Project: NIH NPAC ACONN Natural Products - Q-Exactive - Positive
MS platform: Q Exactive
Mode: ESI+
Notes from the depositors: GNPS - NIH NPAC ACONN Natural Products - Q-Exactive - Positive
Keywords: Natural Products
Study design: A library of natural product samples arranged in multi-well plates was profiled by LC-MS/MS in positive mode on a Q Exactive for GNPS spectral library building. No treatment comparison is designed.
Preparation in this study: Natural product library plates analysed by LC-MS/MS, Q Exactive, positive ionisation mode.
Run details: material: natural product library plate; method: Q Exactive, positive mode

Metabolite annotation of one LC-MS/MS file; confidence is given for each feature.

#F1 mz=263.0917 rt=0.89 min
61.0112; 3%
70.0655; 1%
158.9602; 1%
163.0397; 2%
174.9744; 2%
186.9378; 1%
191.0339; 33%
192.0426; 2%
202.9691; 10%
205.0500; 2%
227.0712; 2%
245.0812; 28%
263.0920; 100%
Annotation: Likely formula C14H14O5 ([M+H]+, ion C14H15O5+).
Fragment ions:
  263.0920: C14H15O5+ (precursor)
  245.0812: C14H13O4+
  227.0712: C14H11O3+
  205.0500: C11H9O4+
  191.0339: C10H7O4+
  163.0397: C9H7O3+

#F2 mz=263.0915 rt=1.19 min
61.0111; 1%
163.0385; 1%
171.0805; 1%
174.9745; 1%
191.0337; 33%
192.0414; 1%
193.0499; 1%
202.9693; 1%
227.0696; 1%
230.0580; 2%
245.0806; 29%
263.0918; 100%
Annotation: Likely formula C14H14O5 ([M+H]+, ion C14H15O5+).
Fragment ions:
  263.0918: C14H15O5+ (precursor)
  245.0806: C14H13O4+
  227.0696: C14H11O3+
  191.0337: C10H7O4+
  163.0385: C9H7O3+

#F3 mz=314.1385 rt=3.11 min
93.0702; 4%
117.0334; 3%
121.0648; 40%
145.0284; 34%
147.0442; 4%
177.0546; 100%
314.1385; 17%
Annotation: Level 2: feruloyltyramine | C18H19NO4 | [M+H]+ | COc1cc(C=CC(=O)NCCc2ccc(O)cc2)ccc1O.
Fragment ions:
  314.1385: C18H20NO4+ (precursor)
  177.0546: C10H9O3+ feruloyl acylium
  147.0442: C9H7O2+ coumaroyl acylium
  145.0284: C9H5O2+
  121.0648: C8H9O+ (*CCc1ccc(O)cc1)
  117.0334: C8H5O+
  93.0702: C7H9+

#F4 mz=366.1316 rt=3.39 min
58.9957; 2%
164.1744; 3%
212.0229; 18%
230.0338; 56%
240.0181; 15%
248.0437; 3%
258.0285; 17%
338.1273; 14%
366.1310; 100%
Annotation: Not annotated.

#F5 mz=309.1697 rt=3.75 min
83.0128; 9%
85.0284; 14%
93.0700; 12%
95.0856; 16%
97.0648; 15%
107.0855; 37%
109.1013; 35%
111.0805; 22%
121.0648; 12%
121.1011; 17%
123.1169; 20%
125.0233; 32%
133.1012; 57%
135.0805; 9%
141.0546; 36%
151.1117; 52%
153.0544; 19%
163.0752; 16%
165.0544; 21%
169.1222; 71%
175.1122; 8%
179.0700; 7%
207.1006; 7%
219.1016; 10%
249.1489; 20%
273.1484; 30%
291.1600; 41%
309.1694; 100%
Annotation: The ion is C17H25O5+.
Fragment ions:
  309.1694: C17H25O5+ (precursor)
  291.1600: C17H23O4+
  273.1484: C17H21O3+
  249.1489: C15H21O3+
  219.1016: C13H15O3+
  179.0700: C10H11O3+
  175.1122: C12H15O+
  169.1222: C10H17O2+
  165.0544: C9H9O3+
  163.0752: C10H11O2+
  153.0544: C8H9O3+
  151.1117: C10H15O+
  141.0546: C7H9O3+
  135.0805: C9H11O+
  133.1012: C10H13+
  125.0233: C6H5O3+
  123.1169: C9H15+
  121.1011: C9H13+
  121.0648: C8H9O+
  111.0805: C7H11O+
  109.1013: C8H13+
  107.0855: C8H11+
  97.0648: C6H9O+
  95.0856: C7H11+
  93.0700: C7H9+
  85.0284: C4H5O2+
  83.0128: C4H3O2+

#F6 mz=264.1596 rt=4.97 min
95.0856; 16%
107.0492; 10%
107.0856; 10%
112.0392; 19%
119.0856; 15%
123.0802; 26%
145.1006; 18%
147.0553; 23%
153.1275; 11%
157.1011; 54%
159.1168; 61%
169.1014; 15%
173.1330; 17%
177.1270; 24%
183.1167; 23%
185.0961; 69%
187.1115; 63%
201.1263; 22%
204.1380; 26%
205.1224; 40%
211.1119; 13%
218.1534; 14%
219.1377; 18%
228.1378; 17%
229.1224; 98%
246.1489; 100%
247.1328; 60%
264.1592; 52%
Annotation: Level 3: related to the [M+H]+ ion of Cycloheximide, CC1CC(C)C(=O)C(C(O)CC2CC(=O)NC(=O)C2)C1, with -H2O (-18.0106 Da). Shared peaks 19, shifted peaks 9. Ion formula C15H22NO3+. The link is tentative.
Fragment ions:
  264.1592: C15H22NO3+ (precursor)
  247.1328: C15H19O3+
  246.1489: C15H20NO2+
  229.1224: C15H17O2+
  228.1378: C15H18NO+
  219.1377: C14H19O2+
  218.1534: C14H20NO+
  211.1119: C15H15O+
  205.1224: C13H17O2+
  204.1380: C13H18NO+
  187.1115: C13H15O+
  185.0961: C13H13O+
  183.1167: C14H15+
  177.1270: C12H17O+
  173.1330: C13H17+
  169.1014: C13H13+
  159.1168: C12H15+
  157.1011: C12H13+
  145.1006: C11H13+
  123.0802: C8H11O+
  119.0856: C9H11+
  107.0856: C8H11+
  95.0856: C7H11+

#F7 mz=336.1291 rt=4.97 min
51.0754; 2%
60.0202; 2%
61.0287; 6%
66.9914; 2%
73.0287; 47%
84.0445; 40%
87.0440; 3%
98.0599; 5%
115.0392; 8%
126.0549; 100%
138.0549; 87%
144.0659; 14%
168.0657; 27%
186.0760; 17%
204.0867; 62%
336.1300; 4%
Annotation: The ion is C13H22NO9+. Class: Organooxygen compounds.
Fragment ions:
  336.1300: C13H22NO9+ (precursor)
  204.0867: C8H14NO5+
  186.0760: C8H12NO4+
  168.0657: C8H10NO3+
  144.0659: C6H10NO3+
  138.0549: C7H8NO2+
  126.0549: C6H8NO2+
  115.0392: C5H7O3+
  98.0599: C5H8NO+
  84.0445: C4H6NO+
  73.0287: C3H5O2+
  61.0287: C2H5O2+

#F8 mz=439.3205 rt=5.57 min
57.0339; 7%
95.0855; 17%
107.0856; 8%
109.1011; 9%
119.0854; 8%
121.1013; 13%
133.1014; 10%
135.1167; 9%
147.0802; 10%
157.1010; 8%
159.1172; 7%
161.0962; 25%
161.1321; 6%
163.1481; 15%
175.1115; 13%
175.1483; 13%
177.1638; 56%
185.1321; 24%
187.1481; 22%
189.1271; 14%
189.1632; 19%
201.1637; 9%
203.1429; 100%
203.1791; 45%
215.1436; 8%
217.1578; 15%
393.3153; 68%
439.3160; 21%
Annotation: Level 3: related to the [M+H-H2O]+ ion of 3-Hydroxy-11-ursen-28,13-olide, CC1CCC23CCC4(C)C5(C)CCC6C(C)(C)C(O)CCC6(C)C5C=CC4(OC2=O)C3C1C, with +O -CH2 (+1.9793 Da). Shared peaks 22, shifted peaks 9. That gives C29H43O3+. Treat the relationship as a lead only.
Fragment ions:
  439.3160: C29H43O3+ (precursor)
  393.3153: C28H41O+
  217.1578: C15H21O+
  215.1436: C15H19O+
  203.1791: C15H23+
  203.1429: C14H19O+
  201.1637: C15H21+
  189.1632: C14H21+
  189.1271: C13H17O+
  187.1481: C14H19+
  185.1321: C14H17+
  177.1638: C13H21+
  175.1483: C13H19+
  175.1115: C12H15O+
  163.1481: C12H19+
  161.1321: C12H17+
  161.0962: C11H13O+
  159.1172: C12H15+
  157.1010: C12H13+
  147.0802: C10H11O+
  135.1167: C10H15+
  133.1014: C10H13+
  121.1013: C9H13+
  119.0854: C9H11+
  109.1011: C8H13+
  107.0856: C8H11+
  95.0855: C7H11+

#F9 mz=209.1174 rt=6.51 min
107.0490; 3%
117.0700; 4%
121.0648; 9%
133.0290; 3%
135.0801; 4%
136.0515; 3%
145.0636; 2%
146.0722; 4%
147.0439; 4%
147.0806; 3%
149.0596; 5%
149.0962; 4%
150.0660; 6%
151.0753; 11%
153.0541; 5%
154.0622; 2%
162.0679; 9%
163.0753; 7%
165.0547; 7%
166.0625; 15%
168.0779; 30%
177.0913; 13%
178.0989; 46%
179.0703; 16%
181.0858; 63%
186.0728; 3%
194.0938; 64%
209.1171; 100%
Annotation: The ion is C12H17O3+.
Fragment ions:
  209.1171: C12H17O3+ (precursor)
  194.0938: C11H14O3+•
  181.0858: C10H13O3+
  179.0703: C10H11O3+
  178.0989: C11H14O2+•
  177.0913: C11H13O2+
  168.0779: C9H12O3+•
  166.0625: C9H10O3+•
  165.0547: C9H9O3+
  163.0753: C10H11O2+
  162.0679: C10H10O2+•
  153.0541: C8H9O3+
  151.0753: C9H11O2+
  149.0962: C10H13O+
  149.0596: C9H9O2+
  147.0806: C10H11O+
  147.0439: C9H7O2+
  135.0801: C9H11O+
  121.0648: C8H9O+
  117.0700: C9H9+
  107.0490: C7H7O+

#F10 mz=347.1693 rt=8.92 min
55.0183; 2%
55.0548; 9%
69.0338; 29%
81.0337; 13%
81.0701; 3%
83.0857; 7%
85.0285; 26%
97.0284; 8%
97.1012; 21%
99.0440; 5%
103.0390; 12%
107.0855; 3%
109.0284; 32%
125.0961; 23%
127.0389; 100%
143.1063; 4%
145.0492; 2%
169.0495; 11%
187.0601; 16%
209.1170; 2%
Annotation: The ion is C16H27O8+.
Fragment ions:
  187.0601: C8H11O5+
  169.0495: C8H9O4+
  143.1063: C8H15O2+
  127.0389: C6H7O3+
  125.0961: C8H13O+
  109.0284: C6H5O2+
  103.0390: C4H7O3+
  99.0440: C5H7O2+
  97.1012: C7H13+
  97.0284: C5H5O2+
  85.0285: C4H5O2+
  83.0857: C6H11+
  81.0337: C5H5O+
  69.0338: C4H5O+
  55.0548: C4H7+

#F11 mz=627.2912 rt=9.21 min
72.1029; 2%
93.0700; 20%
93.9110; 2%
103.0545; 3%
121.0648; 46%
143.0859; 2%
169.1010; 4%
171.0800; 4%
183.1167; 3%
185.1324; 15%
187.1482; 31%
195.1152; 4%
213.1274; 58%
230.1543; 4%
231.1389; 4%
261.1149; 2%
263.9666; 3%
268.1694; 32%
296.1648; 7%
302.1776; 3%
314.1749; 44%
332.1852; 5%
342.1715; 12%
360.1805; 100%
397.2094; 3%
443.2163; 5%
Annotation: The ion is C33H43N2O10+.
Fragment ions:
  443.2163: C24H31N2O6+
  360.1805: C20H26NO5+
  342.1715: C23H22N2O+•
  332.1852: C19H26NO4+
  314.1749: C19H24NO3+
  296.1648: C19H22NO2+
  268.1694: C18H22NO+
  231.1389: C15H19O2+
  213.1274: C15H17O+
  187.1482: C14H19+
  185.1324: C14H17+
  121.0648: C8H9O+
  93.0700: C7H9+

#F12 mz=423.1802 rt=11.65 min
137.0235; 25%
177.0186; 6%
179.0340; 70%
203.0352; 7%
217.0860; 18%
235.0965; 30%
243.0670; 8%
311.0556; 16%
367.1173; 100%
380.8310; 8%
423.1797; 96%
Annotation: The ion is C25H27O6+.
Fragment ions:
  423.1797: C25H27O6+ (precursor)
  367.1173: C21H19O6+
  311.0556: C17H11O6+
  235.0965: C13H15O4+
  217.0860: C13H13O3+
  179.0340: C9H7O4+
  177.0186: C9H5O4+
  137.0235: C7H5O3+
